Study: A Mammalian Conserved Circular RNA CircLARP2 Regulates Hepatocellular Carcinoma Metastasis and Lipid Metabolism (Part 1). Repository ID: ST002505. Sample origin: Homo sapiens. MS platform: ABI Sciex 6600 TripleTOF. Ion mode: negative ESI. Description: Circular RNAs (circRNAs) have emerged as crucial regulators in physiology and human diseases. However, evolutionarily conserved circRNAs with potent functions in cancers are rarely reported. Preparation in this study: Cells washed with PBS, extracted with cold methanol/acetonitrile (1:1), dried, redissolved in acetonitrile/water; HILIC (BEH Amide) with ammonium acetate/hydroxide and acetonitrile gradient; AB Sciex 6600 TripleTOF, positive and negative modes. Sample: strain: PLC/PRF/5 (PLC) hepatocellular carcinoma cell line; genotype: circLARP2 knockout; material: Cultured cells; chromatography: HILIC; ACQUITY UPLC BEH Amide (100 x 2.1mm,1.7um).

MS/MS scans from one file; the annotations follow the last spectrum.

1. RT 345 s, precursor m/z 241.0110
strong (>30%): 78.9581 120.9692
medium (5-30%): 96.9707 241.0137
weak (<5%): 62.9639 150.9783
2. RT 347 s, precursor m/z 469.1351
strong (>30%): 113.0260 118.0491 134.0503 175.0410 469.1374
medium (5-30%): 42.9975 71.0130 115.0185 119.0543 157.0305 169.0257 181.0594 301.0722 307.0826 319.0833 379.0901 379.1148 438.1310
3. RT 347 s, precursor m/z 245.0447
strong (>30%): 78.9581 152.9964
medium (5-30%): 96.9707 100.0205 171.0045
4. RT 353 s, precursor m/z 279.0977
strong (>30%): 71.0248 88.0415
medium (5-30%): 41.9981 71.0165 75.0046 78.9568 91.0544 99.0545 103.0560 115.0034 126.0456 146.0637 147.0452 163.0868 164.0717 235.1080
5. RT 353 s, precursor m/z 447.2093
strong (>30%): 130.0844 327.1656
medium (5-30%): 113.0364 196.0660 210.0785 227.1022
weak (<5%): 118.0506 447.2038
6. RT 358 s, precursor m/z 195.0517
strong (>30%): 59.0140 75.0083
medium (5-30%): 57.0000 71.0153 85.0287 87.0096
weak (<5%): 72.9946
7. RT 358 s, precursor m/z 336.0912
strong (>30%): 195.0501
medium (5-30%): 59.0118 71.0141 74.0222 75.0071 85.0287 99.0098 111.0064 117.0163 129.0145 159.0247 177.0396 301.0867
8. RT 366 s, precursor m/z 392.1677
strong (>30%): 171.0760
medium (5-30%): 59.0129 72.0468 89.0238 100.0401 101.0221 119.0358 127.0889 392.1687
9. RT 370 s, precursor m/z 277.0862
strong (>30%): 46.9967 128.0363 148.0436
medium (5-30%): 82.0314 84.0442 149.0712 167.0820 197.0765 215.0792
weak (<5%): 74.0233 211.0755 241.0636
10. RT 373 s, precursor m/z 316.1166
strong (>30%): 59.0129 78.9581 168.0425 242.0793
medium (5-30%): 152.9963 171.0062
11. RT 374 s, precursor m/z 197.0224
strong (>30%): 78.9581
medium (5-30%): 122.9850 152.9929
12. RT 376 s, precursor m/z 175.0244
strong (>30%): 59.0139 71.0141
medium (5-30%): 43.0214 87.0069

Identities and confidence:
1 (241.0110): C6H10O8P-; most likely C6H11O8P as [M-H]-. No structure assigned. Estimated probability 0.97.
Peaks:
241.0137 = C6H10O8P- precursor
120.9692 = C2H2O4P-
96.9707 = H2O4P-
78.9581 = O3P-
Possible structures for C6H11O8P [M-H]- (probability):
O=P1(O)OC2OC(C(O)CO)C(O)C2O1 (16%)
Inositol cyclic phosphate, O=P1(O)OC2C(O)C(O)C(O)C(O)C2O1 (10%)
O=P1(O)OC2OC(CO)C(O)C(O)C2O1 (6%)
something else (68%)
2 (469.1351): Level 4: C21H17F3N8O2 | [M-H]-.
Peaks:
469.1374 = C21H16F3N8O2- precursor
307.0826 = C14H10F3N4O-
175.0410 = C8H4FN4-
169.0257 = C9H4F3-
71.0130 = C3H3O2-
42.9975 = C2F-
3 (245.0447): Ion formula C6H14O8P-; adduct and structure open.
Peaks:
152.9964 = C3H6O5P-
96.9707 = H2O4P-
78.9581 = O3P-
4 (279.0977): Ion formula C13H15N2O5-; adduct and structure open. Estimated probability 1.00.
Peaks:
235.1080 = C12H15N2O3-
164.0717 = C9H10NO2-
163.0868 = C9H11N2O-
147.0452 = C9H7O2-
115.0034 = C4H3O4-
103.0560 = C8H7-
91.0544 = C7H7-
88.0415 = C3H6NO2-
71.0248 = C2H3N2O-
41.9981 = CNO-
5 (447.2093): C18H31N4O9-; most likely C18H32N4O9 as [M-H]-. No structure assigned. Estimated probability 0.95.
Peaks:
447.2038 = C18H31N4O9- precursor
227.1022 = C10H15N2O4-
210.0785 = C10H12NO4-
118.0506 = C4H8NO3-
113.0364 = C4H5N2O2-
Possible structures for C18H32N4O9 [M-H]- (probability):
CC(=O)NC1C(NC(=O)CC(N)C(=O)NC(CC(C)C)C(=O)O)OC(CO)C(O)C1O (in silico) (9%)
CCC(C)C(NC(=O)C(N)CC(=O)NC1OC(CO)C(O)C(O)C1NC(C)=O)C(=O)O (in silico) (4%)
something else (87%)
6 (195.0517): C6H12O7, [M-H]-: Gluconic acid or an isomer (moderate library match). O=C(O)C(O)C(O)C(O)C(O)CO Co-elutes with 7, which gives this ion as a fragment: possibly formed in the source.
Peaks:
87.0096 = C3H3O3-
85.0287 = C4H5O2-
75.0083 = C2H3O3-
59.0140 = C2H3O2-
7 (336.0912): Ion formula C12H18NO10-; adduct and structure open. Another ion of the same compound would help confirm this.
Peaks:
195.0501 = C6H11O7-
177.0396 = C6H9O6-
99.0098 = C4H3O3-
85.0287 = C4H5O2-
71.0141 = C3H3O2-
8 (392.1677): C15H26N3O9-; most likely C15H27N3O9 as [M-H]-. No structure assigned.
Peaks:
392.1687 = C15H26N3O9- precursor
171.0760 = C7H11N2O3-
127.0889 = C6H11N2O-
119.0358 = C4H7O4-
100.0401 = C4H6NO2-
89.0238 = C3H5O3-
72.0468 = C3H6NO-
59.0129 = C2H3O2-
Possible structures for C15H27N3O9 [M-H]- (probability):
CC(=O)NC1C(OC(C)C(N)C(=O)NC(C)C(=O)O)OC(CO)C(O)C1O (in silico) (9%)
CC(=O)NC1C(OC(C)C(NC(=O)C(C)N)C(=O)O)OC(CO)C(O)C1O (in silico) (5%)
something else (86%)
9 (277.0862): Ion formula C10H17N2O5S-; adduct and structure open.
Peaks:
241.0636 = C10H13N2O3S-
211.0755 = C6H15N2O4S-
197.0765 = C9H13N2OS-
167.0820 = C8H11N2O2-
149.0712 = C8H9N2O-
148.0436 = C5H10NO2S-
128.0363 = C5H6NO3-
84.0442 = C4H6NO-
74.0233 = C2H4NO2-
46.9967 = CH3S-
10 (316.1166): Glycero-3-phosphocholine, C[N+](C)(C)CCOP(=O)([O-])OCC(O)CO; C8H20NO6P, [M+CH3COO]-. No standard was run.
Peaks:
242.0793 = C7H17NO6P- (piece *[N+](C)(C)CCOP(=O)([O-])OCC(O)CO)
171.0062 = C3H8O6P-
168.0425 = C4H11NO4P-
152.9963 = C3H6O5P- glycerophosphate minus water
78.9581 = O3P- metaphosphate
59.0129 = C2H3O2-
Possible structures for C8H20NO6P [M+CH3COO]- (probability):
Glycero-3-phosphocholine, C[N+](C)(C)CCOP(=O)([O-])OCC(O)CO (99%)
something else (1%)
11 (197.0224): C5H10O6P-; most likely C5H11O6P as [M-H]-. No structure assigned.
Peaks:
122.9850 = C2H4O4P-
78.9581 = O3P-
Possible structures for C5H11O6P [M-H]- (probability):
C=COP(=O)(O)OCC(O)CO (in silico) (7%)
(3-ethenoxy-2-hydroxypropyl) dihydrogen phosphate, C=COCC(O)COP(=O)(O)O (4%)
something else (89%)
12 (175.0244): Ion formula C6H7O6-; adduct and structure open. Estimated probability 0.99.
Peaks:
71.0141 = C3H3O2-
59.0139 = C2H3O2-
